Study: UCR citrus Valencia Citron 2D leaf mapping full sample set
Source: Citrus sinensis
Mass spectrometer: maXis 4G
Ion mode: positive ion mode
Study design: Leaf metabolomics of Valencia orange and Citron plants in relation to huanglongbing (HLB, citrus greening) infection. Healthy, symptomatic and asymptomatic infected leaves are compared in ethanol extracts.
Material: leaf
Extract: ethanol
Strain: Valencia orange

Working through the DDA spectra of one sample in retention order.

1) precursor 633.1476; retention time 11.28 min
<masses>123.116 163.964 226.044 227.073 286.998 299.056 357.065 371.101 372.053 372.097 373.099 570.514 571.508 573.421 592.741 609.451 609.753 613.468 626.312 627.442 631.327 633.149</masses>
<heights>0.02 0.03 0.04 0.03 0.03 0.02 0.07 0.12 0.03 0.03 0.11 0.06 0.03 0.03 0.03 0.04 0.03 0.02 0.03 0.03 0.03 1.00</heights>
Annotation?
Unknown.

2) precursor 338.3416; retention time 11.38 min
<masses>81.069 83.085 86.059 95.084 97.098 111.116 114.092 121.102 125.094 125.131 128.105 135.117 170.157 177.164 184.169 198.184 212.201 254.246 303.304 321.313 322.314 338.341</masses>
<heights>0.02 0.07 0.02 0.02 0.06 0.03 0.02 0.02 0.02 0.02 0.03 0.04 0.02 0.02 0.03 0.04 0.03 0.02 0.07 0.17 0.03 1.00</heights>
<annotation>"C6H9+" "C6H11+" "C4H8NO+" "" "" "C8H15+" "C6H12NO+" "C9H13+" "" "" "" "C10H15+" "" "C13H21+" "C11H22NO+" "C12H24NO+" "C13H26NO+" "C16H32NO+" "C22H39+" "C22H41O+" "" "C22H44NO+ (precursor)"</annotation>
Annotation?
Likely formula C22H43NO ([M+H]+, ion C22H44NO+). Class: Fatty Acyls. Estimated probability 0.96.

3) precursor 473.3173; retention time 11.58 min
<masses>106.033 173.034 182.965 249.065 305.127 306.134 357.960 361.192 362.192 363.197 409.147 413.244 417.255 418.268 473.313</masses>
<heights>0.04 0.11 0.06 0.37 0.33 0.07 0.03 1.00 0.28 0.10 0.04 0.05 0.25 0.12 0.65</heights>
<annotation>"" "" "" "C13H14O3P+" "C17H22O3P+" "" "" "C21H30O3P+" "" "" "" "" "C25H38O3P+" "" "C29H46O3P+ (precursor)"</annotation>
What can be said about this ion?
Likely formula C29H45O3P ([M+H]+, ion C29H46O3P+). Estimated probability 0.92.
Ranked candidates for C29H45O3P [M+H]+: CC(C)(C)c1ccc(OP(C)(=O)Oc2ccc(C(C)(C)C)cc2C(C)(C)C)c(C(C)(C)C)c1: 0.25 | bis(2,4-ditert-butylphenyl) methyl phosphite, COP(Oc1ccc(C(C)(C)C)cc1C(C)(C)C)Oc1ccc(C(C)(C)C)cc1C(C)(C)C: 0.14 | Cc1cc(C(C)(C)C)c(OP(O)Oc2ccc(C(C)(C)C)cc2C(C)(C)C)c(C(C)(C)C)c1: 0.11 | other: 0.50

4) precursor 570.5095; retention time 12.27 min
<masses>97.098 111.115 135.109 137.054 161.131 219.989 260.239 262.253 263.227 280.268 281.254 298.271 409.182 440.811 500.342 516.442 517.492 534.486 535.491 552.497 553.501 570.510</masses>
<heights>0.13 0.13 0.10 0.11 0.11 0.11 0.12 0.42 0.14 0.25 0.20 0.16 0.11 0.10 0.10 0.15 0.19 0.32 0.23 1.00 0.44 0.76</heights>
<annotation>"" "" "" "" "C12H17+" "" "" "C18H32N+" "" "" "" "C18H36NO2+" "" "" "" "" "" "C34H64NO3+" "" "C34H66NO4+" "" "C34H68NO5+ (precursor)"</annotation>
Identity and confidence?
Ion formula C34H68NO5+; adduct and structure open. Estimated probability 0.95.

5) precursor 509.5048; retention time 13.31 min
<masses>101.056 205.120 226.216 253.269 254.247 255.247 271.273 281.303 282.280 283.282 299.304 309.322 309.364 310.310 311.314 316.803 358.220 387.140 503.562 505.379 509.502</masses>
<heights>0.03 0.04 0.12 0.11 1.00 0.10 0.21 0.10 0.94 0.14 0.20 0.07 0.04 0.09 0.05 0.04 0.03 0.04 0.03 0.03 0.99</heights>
<annotation>"" "" "C14H28NO+" "" "C16H32NO+" "" "C16H35N2O+" "" "C18H36NO+" "" "C18H39N2O+" "" "" "C20H40NO+" "" "" "" "" "" "" "C32H65N2O2+ (precursor)"</annotation>
Annotation?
Likely formula C32H64N2O2 ([M+H]+, ion C32H65N2O2+). Class: Fatty Acyls. Estimated probability 0.92.
Ranked candidates for C32H64N2O2 [M+H]+: N-[2-(tetradecanoylamino)ethyl]hexadecanamide, CCCCCCCCCCCCCCCC(=O)NCCNC(=O)CCCCCCCCCCCCC: 0.50 | other: 0.50
